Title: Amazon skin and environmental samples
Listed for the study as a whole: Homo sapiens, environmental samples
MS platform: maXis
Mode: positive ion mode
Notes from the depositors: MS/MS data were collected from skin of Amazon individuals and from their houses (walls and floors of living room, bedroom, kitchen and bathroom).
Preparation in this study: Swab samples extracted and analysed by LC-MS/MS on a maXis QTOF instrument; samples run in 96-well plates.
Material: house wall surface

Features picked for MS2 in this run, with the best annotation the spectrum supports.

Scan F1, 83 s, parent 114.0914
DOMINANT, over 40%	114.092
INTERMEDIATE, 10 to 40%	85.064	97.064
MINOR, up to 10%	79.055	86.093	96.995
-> Composition C6H12NO+; not identified further. Estimated probability 0.99.
Peak formulas, by exact mass: m/z 79.055 C6H7+ (H2O + NH3 lost); m/z 85.064 C5H9O+ (CH3N lost); m/z 97.064 C6H9O+ (NH3 lost); m/z 114.092 C6H12NO+ precursor

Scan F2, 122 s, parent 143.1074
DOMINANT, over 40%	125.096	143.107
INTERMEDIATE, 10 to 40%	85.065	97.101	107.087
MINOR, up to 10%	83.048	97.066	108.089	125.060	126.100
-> Likely formula C8H14O2 ([M+H]+, ion C8H15O2+). Estimated probability 0.97.
Peak formulas, by exact mass: m/z 85.065 C5H9O+ (C3H6O lost); m/z 97.101 C7H13+ (CH2O2 lost); m/z 107.087 C8H11+ (2 H2O lost); m/z 125.096 C8H13O+ (H2O lost); m/z 143.107 C8H15O2+ precursor
Chance of each structure for C8H14O2 [M+H]+: gamma-Octanolactone, CCCCC1CCC(=O)O1 0.10; 3,6-Octanedione, CCC(=O)CCC(=O)CC 0.04; 6-methylheptane-2,5-dione, CC(=O)CCC(=O)C(C)C 0.04; 3-methylheptane-2,6-dione, CC(=O)CCC(C)C(C)=O 0.03; 2,5-Octanedione, CCCC(=O)CCC(C)=O 0.03; something else 0.76

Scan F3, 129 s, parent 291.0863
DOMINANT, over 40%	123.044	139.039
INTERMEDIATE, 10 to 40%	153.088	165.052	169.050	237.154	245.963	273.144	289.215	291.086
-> Composition C15H15O6+; not identified further. Estimated probability 1.00.
Peak formulas, by exact mass: m/z 123.044 C7H7O2+; m/z 139.039 C7H7O3+; m/z 169.050 C8H9O4+; m/z 291.086 C15H15O6+ precursor
Chance of each structure for C15H14O6 [M+H]+: epicatechin, Oc1cc(O)c2c(c1)OC(c1ccc(O)c(O)c1)C(O)C2 0.24; 2-(2,3-dihydroxyphenyl)-3,4-dihydro-2H-chromene-3,5,7-triol, Oc1cc(O)c2c(c1)OC(c1cccc(O)c1O)C(O)C2 0.03; something else 0.73

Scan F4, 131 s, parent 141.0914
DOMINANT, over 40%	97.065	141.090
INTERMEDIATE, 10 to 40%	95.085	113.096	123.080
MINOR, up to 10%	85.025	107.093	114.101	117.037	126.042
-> Composition C8H13O2+; not identified further. Estimated probability 0.99.
Peak formulas, by exact mass: m/z 95.085 C7H11+ (CH2O2 lost); m/z 97.065 C6H9O+ (C2H4O lost); m/z 113.096 C7H13O+ (CO lost); m/z 123.080 C8H11O+ (H2O lost); m/z 141.090 C8H13O2+ precursor
Chance of each structure for C8H12O2 [M+H]+: Dimedone, CC1(C)CC(=O)CC(=O)C1 0.07; 1-methyl-8-oxabicyclo[3.2.1]oct-6-en-3-ol, CC12C=CC(CC(O)C1)O2 0.07; something else 0.86

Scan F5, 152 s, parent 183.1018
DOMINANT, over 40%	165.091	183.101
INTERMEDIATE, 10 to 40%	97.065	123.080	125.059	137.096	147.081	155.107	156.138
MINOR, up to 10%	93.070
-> Composition C10H15O3+; not identified further. Estimated probability 0.99.
Peak formulas, by exact mass: m/z 93.070 C7H9+ (C3H6O3 lost); m/z 97.065 C6H9O+ (C4H6O2 lost); m/z 123.080 C8H11O+ (C2H4O2 lost); m/z 125.059 C7H9O2+ (C3H6O lost); m/z 137.096 C9H13O+ (CH2O2 lost); m/z 147.081 C10H11O+ (2 H2O lost); m/z 155.107 C9H15O2+ (CO lost); m/z 165.091 C10H13O2+ (H2O lost); m/z 183.101 C10H15O3+ precursor

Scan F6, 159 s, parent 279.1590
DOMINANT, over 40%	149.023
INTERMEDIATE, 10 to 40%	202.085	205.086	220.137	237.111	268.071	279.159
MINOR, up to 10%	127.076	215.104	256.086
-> Likely formula C16H22O4 ([M+H]+, ion C16H23O4+). Class: Benzene and substituted derivatives. Estimated probability 0.95.
Peak formulas, by exact mass: m/z 149.023 C8H5O3+; m/z 205.086 C12H13O3+ (C4H10O lost); m/z 237.111 C13H17O4+ (C3H6 lost); m/z 279.159 C16H23O4+ precursor
Chance of each structure for C16H22O4 [M+H]+: Dibutyl phthalate, CCCCOC(=O)c1ccccc1C(=O)OCCCC 0.32; Butyl isobutyl phthalate, CCCCOC(=O)c1ccccc1C(=O)OCC(C)C 0.05; Diisobutyl phthalate, CC(C)COC(=O)c1ccccc1C(=O)OCC(C)C 0.04; something else 0.59

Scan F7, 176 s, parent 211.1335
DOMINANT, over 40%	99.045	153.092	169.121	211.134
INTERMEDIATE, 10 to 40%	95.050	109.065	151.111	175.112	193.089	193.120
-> Composition C12H19O3+; not identified further. Estimated probability 0.99.
Peak formulas, by exact mass: m/z 95.050 C6H7O+; m/z 99.045 C5H7O2+; m/z 109.065 C7H9O+; m/z 151.111 C10H15O+ (C2H4O2 lost); m/z 153.092 C9H13O2+ (C3H6O lost); m/z 169.121 C10H17O2+ (C2H2O lost); m/z 175.112 C12H15O+ (2 H2O lost); m/z 211.134 C12H19O3+ precursor

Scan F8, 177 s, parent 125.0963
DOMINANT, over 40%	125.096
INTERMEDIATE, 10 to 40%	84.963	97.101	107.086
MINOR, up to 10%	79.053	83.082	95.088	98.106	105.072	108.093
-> Composition C8H13O+; not identified further. Estimated probability 0.98.
Peak formulas, by exact mass: m/z 97.101 C7H13+ (CO lost); m/z 107.086 C8H11+ (H2O lost); m/z 125.096 C8H13O+ precursor

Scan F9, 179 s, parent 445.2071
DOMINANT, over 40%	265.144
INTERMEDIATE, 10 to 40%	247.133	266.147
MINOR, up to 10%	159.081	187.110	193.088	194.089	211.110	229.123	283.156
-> Level 3: C21H32O10 | [M+H]+ | CC(C=CC1(O)C2(C)COC1(C)CC(OC1OC(CO)C(O)C(O)C1O)C2)=CC(=O)O or isomer. (Lipids and lipid-like molecules > Prenol lipids).
Peak formulas, by exact mass: m/z 159.081 C11H11O+; m/z 229.123 C15H17O2+; m/z 247.133 C15H19O3+; m/z 265.144 C15H21O4+

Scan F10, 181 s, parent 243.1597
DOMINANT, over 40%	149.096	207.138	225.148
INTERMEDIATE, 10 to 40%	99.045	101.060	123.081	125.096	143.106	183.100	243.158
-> Likely formula C13H22O4 ([M+H]+, ion C13H23O4+). Estimated probability 0.93.
Peak formulas, by exact mass: m/z 99.045 C5H7O2+; m/z 101.060 C5H9O2+; m/z 123.081 C8H11O+; m/z 125.096 C8H13O+; m/z 143.106 C8H15O2+; m/z 149.096 C10H13O+ (C3H10O3 lost); m/z 207.138 C13H19O2+ (2 H2O lost); m/z 225.148 C13H21O3+ (H2O lost); m/z 243.158 C13H23O4+ precursor

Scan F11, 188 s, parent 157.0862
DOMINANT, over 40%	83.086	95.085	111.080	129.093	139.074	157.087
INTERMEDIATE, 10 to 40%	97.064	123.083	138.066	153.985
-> Composition C8H13O3+; not identified further. Estimated probability 1.00.
Peak formulas, by exact mass: m/z 83.086 C6H11+ (C2H2O3 lost); m/z 95.085 C7H11+ (CH2O3 lost); m/z 97.064 C6H9O+ (C2H4O2 lost); m/z 111.080 C7H11O+ (CH2O2 lost); m/z 139.074 C8H11O2+ (H2O lost); m/z 157.087 C8H13O3+ precursor
Chance of each structure: Suberic acid, O=C(O)CCCCCCC(=O)O as [M+H-H2O]+ 0.14; 3,3,5-trimethyloxane-2,6-dione, CC1CC(C)(C)C(=O)OC1=O as [M+H]+ 0.07; 3,3,5,5-tetramethyloxolane-2,4-dione, CC1(C)OC(=O)C(C)(C)C1=O as [M+H]+ 0.04; something else 0.75

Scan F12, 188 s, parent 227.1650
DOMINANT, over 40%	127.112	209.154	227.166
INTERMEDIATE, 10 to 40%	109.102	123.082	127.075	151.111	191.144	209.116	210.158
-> Composition C13H23O3+; not identified further. Estimated probability 1.00.
Peak formulas, by exact mass: m/z 109.102 C8H13+; m/z 127.075 C7H11O2+; m/z 127.112 C8H15O+; m/z 151.111 C10H15O+ (C3H8O2 lost); m/z 191.144 C13H19O+ (2 H2O lost); m/z 209.154 C13H21O2+ (H2O lost); m/z 227.166 C13H23O3+ precursor

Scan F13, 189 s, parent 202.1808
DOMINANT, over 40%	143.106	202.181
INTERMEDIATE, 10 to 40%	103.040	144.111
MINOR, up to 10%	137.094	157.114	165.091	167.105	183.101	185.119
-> Composition C11H24NO2+; not identified further. Estimated probability 0.92.
Peak formulas, by exact mass: m/z 143.106 C8H15O2+ (C3H9N lost); m/z 202.181 C11H24NO2+ precursor

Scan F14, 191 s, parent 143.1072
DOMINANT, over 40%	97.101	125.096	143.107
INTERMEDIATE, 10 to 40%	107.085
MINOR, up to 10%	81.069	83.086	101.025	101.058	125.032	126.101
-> Likely formula C8H14O2 ([M+H]+, ion C8H15O2+). Class: Lactones. Estimated probability 0.95.
Peak formulas, by exact mass: m/z 81.069 C6H9+ (C2H6O2 lost); m/z 83.086 C6H11+ (C2H4O2 lost); m/z 97.101 C7H13+ (CH2O2 lost); m/z 107.085 C8H11+ (2 H2O lost); m/z 125.096 C8H13O+ (H2O lost); m/z 143.107 C8H15O2+ precursor
Chance of each structure for C8H14O2 [M+H]+: CCCC1CCCC(=O)O1 0.20; gamma-Octanolactone, CCCCC1CCC(=O)O1 0.12; something else 0.68

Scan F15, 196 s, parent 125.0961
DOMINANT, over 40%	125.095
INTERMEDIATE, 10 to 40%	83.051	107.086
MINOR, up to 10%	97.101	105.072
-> Composition C8H13O+; not identified further. May be an in-source fragment. Estimated probability 0.99.
Peak formulas, by exact mass: m/z 97.101 C7H13+ (CO lost); m/z 107.086 C8H11+ (H2O lost); m/z 125.095 C8H13O+ precursor

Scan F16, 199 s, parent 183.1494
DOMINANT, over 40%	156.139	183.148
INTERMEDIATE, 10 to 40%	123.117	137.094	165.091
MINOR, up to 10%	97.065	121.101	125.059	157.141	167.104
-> Likely formula C10H18N2O ([M+H]+, ion C10H19N2O+). Estimated probability 0.93.
Peak formulas, by exact mass: m/z 97.065 C6H9O+ (C4H10N2 lost); m/z 121.101 C9H13+ (CH6N2O lost); m/z 123.117 C9H15+ (CH4N2O lost); m/z 156.139 C9H18NO+ (HCN lost); m/z 183.148 C10H19N2O+ precursor

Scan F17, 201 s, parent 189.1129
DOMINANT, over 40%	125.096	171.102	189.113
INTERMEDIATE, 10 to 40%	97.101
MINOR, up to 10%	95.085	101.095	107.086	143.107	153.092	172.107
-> Neutral formula C9H16O4 ([M+H]+); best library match Azelaic acid, SMILES O=C(O)CCCCCCCC(=O)O.
Peak formulas, by exact mass: m/z 97.101 C7H13+ (C2H4O4 lost); m/z 101.095 C6H13O+ (C3H4O3 lost); m/z 107.086 C8H11+ (CH6O4 lost); m/z 125.096 C8H13O+ (CH2O2 + H2O lost); m/z 143.107 C8H15O2+ (CH2O2 lost); m/z 153.092 C9H13O2+ (2 H2O lost); m/z 171.102 C9H15O3+ (H2O lost); m/z 189.113 C9H17O4+ precursor

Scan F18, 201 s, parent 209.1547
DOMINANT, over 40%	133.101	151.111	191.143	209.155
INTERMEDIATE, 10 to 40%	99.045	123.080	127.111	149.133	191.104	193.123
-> Composition C13H21O2+; not identified further. Estimated probability 1.00.
Peak formulas, by exact mass: m/z 99.045 C5H7O2+; m/z 123.080 C8H11O+ (C5H10O lost); m/z 127.111 C8H15O+ (C5H6O lost); m/z 133.101 C10H13+ (C3H8O2 lost); m/z 149.133 C11H17+ (C2H4O2 lost); m/z 151.111 C10H15O+ (C3H6O lost); m/z 191.143 C13H19O+ (H2O lost); m/z 193.123 C12H17O2+ (CH4 lost); m/z 209.155 C13H21O2+ precursor

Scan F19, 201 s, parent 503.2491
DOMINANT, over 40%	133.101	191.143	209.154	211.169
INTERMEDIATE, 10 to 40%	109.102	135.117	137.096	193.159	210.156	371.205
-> Likely formula C24H38O11 ([M+H]+, ion C24H39O11+). Estimated probability 0.94.
Peak formulas, by exact mass: m/z 109.102 C8H13+; m/z 133.101 C10H13+; m/z 135.117 C10H15+; m/z 137.096 C9H13O+; m/z 191.143 C13H19O+; m/z 193.159 C13H21O+; m/z 209.154 C13H21O2+; m/z 211.169 C13H23O2+; m/z 371.205 C19H31O7+

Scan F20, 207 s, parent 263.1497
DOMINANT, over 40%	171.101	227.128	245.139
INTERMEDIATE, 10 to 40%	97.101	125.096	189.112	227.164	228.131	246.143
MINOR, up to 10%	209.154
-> Likely formula C12H22O6 ([M+H]+, ion C12H23O6+). Class: Hydroxy acids and derivatives. Estimated probability 0.97.
Peak formulas, by exact mass: m/z 97.101 C7H13+; m/z 125.096 C8H13O+; m/z 171.101 C9H15O3+ (C3H8O3 lost); m/z 189.112 C9H17O4+ (C3H6O2 lost); m/z 227.128 C12H19O4+ (2 H2O lost); m/z 245.139 C12H21O5+ (H2O lost)

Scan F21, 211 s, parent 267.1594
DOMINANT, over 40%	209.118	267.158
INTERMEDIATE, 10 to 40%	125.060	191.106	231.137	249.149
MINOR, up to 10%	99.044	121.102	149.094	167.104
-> Composition C15H23O4+; not identified further. Estimated probability 1.00.
Peak formulas, by exact mass: m/z 99.044 C5H7O2+; m/z 121.102 C9H13+; m/z 125.060 C7H9O2+; m/z 191.106 C12H15O2+ (C3H8O2 lost); m/z 209.118 C12H17O3+ (C3H6O lost); m/z 231.137 C15H19O2+ (2 H2O lost); m/z 249.149 C15H21O3+ (H2O lost); m/z 267.158 C15H23O4+ precursor

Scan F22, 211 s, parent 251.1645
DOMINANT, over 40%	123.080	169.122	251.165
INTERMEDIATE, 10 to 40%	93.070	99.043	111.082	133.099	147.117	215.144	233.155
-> Composition C15H23O3+; not identified further. Estimated probability 1.00.
Peak formulas, by exact mass: m/z 93.070 C7H9+; m/z 99.043 C5H7O2+; m/z 123.080 C8H11O+; m/z 147.117 C11H15+; m/z 169.122 C10H17O2+ (C5H6O lost); m/z 215.144 C15H19O+ (2 H2O lost); m/z 233.155 C15H21O2+ (H2O lost); m/z 251.165 C15H23O3+ precursor

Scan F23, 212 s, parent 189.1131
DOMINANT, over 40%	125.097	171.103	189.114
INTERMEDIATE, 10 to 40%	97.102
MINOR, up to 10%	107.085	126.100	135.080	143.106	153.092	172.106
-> C9H16O4, seen as [M+H]+. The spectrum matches Azelaic acid, O=C(O)CCCCCCCC(=O)O (MSI level 2). In shorthand, FA 9:1;O2.
Peak formulas, by exact mass: m/z 97.102 C7H13+ (C2H4O4 lost); m/z 107.085 C8H11+ (CH6O4 lost); m/z 125.097 C8H13O+ (CH2O2 + H2O lost); m/z 135.080 C9H11O+ (3 H2O lost); m/z 143.106 C8H15O2+ (CH2O2 lost); m/z 153.092 C9H13O2+ (2 H2O lost); m/z 189.114 C9H17O4+ precursor

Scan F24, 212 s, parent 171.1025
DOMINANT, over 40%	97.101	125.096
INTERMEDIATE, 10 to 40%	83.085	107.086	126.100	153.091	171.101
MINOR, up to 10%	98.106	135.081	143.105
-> Composition C9H15O3+; not identified further. Estimated probability 1.00.
Peak formulas, by exact mass: m/z 83.085 C6H11+ (C3H4O3 lost); m/z 97.101 C7H13+ (C2H2O3 lost); m/z 107.086 C8H11+ (CH2O2 + H2O lost); m/z 125.096 C8H13O+ (CH2O2 lost); m/z 135.081 C9H11O+ (2 H2O lost); m/z 153.091 C9H13O2+ (H2O lost); m/z 171.101 C9H15O3+ precursor

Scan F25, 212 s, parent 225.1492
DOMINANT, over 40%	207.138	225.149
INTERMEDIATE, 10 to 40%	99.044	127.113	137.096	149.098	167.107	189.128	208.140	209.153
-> Composition C13H21O3+; not identified further. Estimated probability 1.00.
Peak formulas, by exact mass: m/z 99.044 C5H7O2+; m/z 127.113 C8H15O+ (C5H6O2 lost); m/z 137.096 C9H13O+ (C4H8O2 lost); m/z 167.107 C10H15O2+ (C3H6O lost); m/z 189.128 C13H17O+ (2 H2O lost); m/z 207.138 C13H19O2+ (H2O lost); m/z 225.149 C13H21O3+ precursor

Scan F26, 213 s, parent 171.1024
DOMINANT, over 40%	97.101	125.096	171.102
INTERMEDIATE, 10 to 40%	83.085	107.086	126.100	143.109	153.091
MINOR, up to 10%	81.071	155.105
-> Composition C9H15O3+; not identified further. Estimated probability 0.98.
Peak formulas, by exact mass: m/z 81.071 C6H9+ (C3H6O3 lost); m/z 83.085 C6H11+ (C3H4O3 lost); m/z 97.101 C7H13+ (C2H2O3 lost); m/z 107.086 C8H11+ (CH2O2 + H2O lost); m/z 125.096 C8H13O+ (CH2O2 lost); m/z 153.091 C9H13O2+ (H2O lost); m/z 171.102 C9H15O3+ precursor

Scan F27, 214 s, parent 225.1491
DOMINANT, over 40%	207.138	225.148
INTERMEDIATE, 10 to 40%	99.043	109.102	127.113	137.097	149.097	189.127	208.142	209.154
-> Composition C13H21O3+; not identified further. Estimated probability 1.00.
Peak formulas, by exact mass: m/z 99.043 C5H7O2+; m/z 109.102 C8H13+; m/z 127.113 C8H15O+ (C5H6O2 lost); m/z 137.097 C9H13O+ (C4H8O2 lost); m/z 189.127 C13H17O+ (2 H2O lost); m/z 207.138 C13H19O2+ (H2O lost); m/z 225.148 C13H21O3+ precursor

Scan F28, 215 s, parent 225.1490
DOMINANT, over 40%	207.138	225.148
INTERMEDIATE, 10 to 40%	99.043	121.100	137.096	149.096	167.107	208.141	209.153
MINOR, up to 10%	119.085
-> Composition C13H21O3+; not identified further. Estimated probability 1.00.
Peak formulas, by exact mass: m/z 99.043 C5H7O2+; m/z 119.085 C9H11+; m/z 137.096 C9H13O+ (C4H8O2 lost); m/z 149.096 C10H13O+ (C3H8O2 lost); m/z 167.107 C10H15O2+ (C3H6O lost); m/z 207.138 C13H19O2+ (H2O lost); m/z 225.148 C13H21O3+ precursor

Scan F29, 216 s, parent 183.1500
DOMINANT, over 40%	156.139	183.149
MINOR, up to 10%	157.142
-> Likely formula C10H18N2O ([M+H]+, ion C10H19N2O+). Estimated probability 0.96.
Peak formulas, by exact mass: m/z 156.139 C9H18NO+ (HCN lost); m/z 183.149 C10H19N2O+ precursor

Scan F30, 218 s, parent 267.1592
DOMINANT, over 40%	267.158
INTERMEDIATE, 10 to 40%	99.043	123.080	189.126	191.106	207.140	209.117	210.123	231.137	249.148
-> Composition C15H23O4+; not identified further. Estimated probability 1.00.
Peak formulas, by exact mass: m/z 99.043 C5H7O2+; m/z 123.080 C8H11O+; m/z 189.126 C13H17O+ (C2H6O3 lost); m/z 191.106 C12H15O2+ (C3H8O2 lost); m/z 209.117 C12H17O3+ (C3H6O lost); m/z 231.137 C15H19O2+ (2 H2O lost); m/z 249.148 C15H21O3+ (H2O lost); m/z 267.158 C15H23O4+ precursor

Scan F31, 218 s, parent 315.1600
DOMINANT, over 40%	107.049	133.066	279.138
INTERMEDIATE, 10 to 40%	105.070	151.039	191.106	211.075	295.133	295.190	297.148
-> Composition C19H23O4+; not identified further. Estimated probability 0.99.
Peak formulas, by exact mass: m/z 105.070 C8H9+; m/z 107.049 C7H7O+; m/z 133.066 C9H9O+; m/z 151.039 C8H7O3+; m/z 191.106 C12H15O2+; m/z 211.075 C14H11O2+; m/z 279.138 C19H19O2+ (2 H2O lost); m/z 297.148 C19H21O3+ (H2O lost)

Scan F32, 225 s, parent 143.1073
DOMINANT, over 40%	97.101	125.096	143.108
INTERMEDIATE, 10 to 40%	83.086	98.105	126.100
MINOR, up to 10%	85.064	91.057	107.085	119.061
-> Likely formula C8H14O2 ([M+H]+, ion C8H15O2+). Class: Lactones. Estimated probability 0.97.
Peak formulas, by exact mass: m/z 83.086 C6H11+ (C2H4O2 lost); m/z 97.101 C7H13+ (CH2O2 lost); m/z 107.085 C8H11+ (2 H2O lost); m/z 125.096 C8H13O+ (H2O lost); m/z 143.108 C8H15O2+ precursor
Chance of each structure for C8H14O2 [M+H]+: CCCC1CCCC(=O)O1 0.21; gamma-Octanolactone, CCCCC1CCC(=O)O1 0.12; something else 0.67

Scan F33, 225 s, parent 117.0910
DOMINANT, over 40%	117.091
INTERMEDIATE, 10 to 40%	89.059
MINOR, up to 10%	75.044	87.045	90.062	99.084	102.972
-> Likely formula C6H12O2 ([M+H]+, ion C6H13O2+). Class: Fatty Acyls. Estimated probability 0.97.
Peak formulas, by exact mass: m/z 75.044 C3H7O2+ (C3H6 lost); m/z 89.059 C4H9O2+ (C2H4 lost); m/z 117.091 C6H13O2+ precursor
Chance of each structure for C6H12O2 [M+H]+: hexanoate, CCCCCC(=O)O 0.37; 4-Methylvaleric acid, CC(C)CCC(=O)O 0.07; 2-Methylvaleric Acid, CCCC(C)C(=O)O 0.04; 2,2-dimethylbutyric acid, CCC(C)(C)C(=O)O 0.03; 2-ethylbutyric acid, CCC(CC)C(=O)O 0.03; something else 0.46

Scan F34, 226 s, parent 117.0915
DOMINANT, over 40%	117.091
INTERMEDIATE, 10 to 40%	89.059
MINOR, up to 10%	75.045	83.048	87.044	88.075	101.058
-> Likely formula C6H12O2 ([M+H]+, ion C6H13O2+). Class: Fatty Acyls. Estimated probability 0.97.
Peak formulas, by exact mass: m/z 75.045 C3H7O2+ (C3H6 lost); m/z 87.044 C4H7O2+ (C2H6 lost); m/z 89.059 C4H9O2+ (C2H4 lost); m/z 117.091 C6H13O2+ precursor
Chance of each structure for C6H12O2 [M+H]+: hexanoate, CCCCCC(=O)O 0.37; 4-Methylvaleric acid, CC(C)CCC(=O)O 0.07; 2-Methylvaleric Acid, CCCC(C)C(=O)O 0.04; 2,2-dimethylbutyric acid, CCC(C)(C)C(=O)O 0.03; 2-ethylbutyric acid, CCC(CC)C(=O)O 0.03; something else 0.46

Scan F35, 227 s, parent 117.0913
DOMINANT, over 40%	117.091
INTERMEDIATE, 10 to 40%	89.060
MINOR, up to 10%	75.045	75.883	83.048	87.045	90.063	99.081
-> Composition C6H13O2+; not identified further. Estimated probability 0.99.
Peak formulas, by exact mass: m/z 75.045 C3H7O2+ (C3H6 lost); m/z 89.060 C4H9O2+ (C2H4 lost); m/z 99.081 C6H11O+ (H2O lost); m/z 117.091 C6H13O2+ precursor

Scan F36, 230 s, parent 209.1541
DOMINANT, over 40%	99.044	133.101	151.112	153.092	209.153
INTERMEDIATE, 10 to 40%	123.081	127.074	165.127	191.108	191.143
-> Composition C13H21O2+; not identified further. Estimated probability 1.00.
Peak formulas, by exact mass: m/z 99.044 C5H7O2+; m/z 123.081 C8H11O+ (C5H10O lost); m/z 127.074 C7H11O2+ (C6H10 lost); m/z 133.101 C10H13+ (C3H8O2 lost); m/z 151.112 C10H15O+ (C3H6O lost); m/z 153.092 C9H13O2+ (C4H8 lost); m/z 165.127 C11H17O+ (C2H4O lost); m/z 191.143 C13H19O+ (H2O lost); m/z 209.153 C13H21O2+ precursor

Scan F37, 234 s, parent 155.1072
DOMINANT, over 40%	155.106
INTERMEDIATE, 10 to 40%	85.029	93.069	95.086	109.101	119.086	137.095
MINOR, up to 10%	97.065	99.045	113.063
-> Composition C9H15O2+; not identified further. Estimated probability 1.00.
Peak formulas, by exact mass: m/z 85.029 C4H5O2+ (C5H10 lost); m/z 95.086 C7H11+ (C2H4O2 lost); m/z 97.065 C6H9O+ (C3H6O lost); m/z 99.045 C5H7O2+ (C4H8 lost); m/z 109.101 C8H13+ (CH2O2 lost); m/z 119.086 C9H11+ (2 H2O lost); m/z 137.095 C9H13O+ (H2O lost); m/z 155.106 C9H15O2+ precursor

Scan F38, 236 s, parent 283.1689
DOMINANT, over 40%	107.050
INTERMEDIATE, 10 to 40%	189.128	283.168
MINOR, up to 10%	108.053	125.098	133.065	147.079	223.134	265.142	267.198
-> Composition C19H23O2+; not identified further. Estimated probability 1.00.
Peak formulas, by exact mass: m/z 107.050 C7H7O+; m/z 133.065 C9H9O+; m/z 189.128 C13H17O+ (C6H6O lost); m/z 283.168 C19H23O2+ precursor
Chance of each structure for C19H24O3 [M+H-H2O]+: Centrolobol, Oc1ccc(CCCCC(O)CCc2ccc(O)cc2)cc1 0.10; something else 0.90
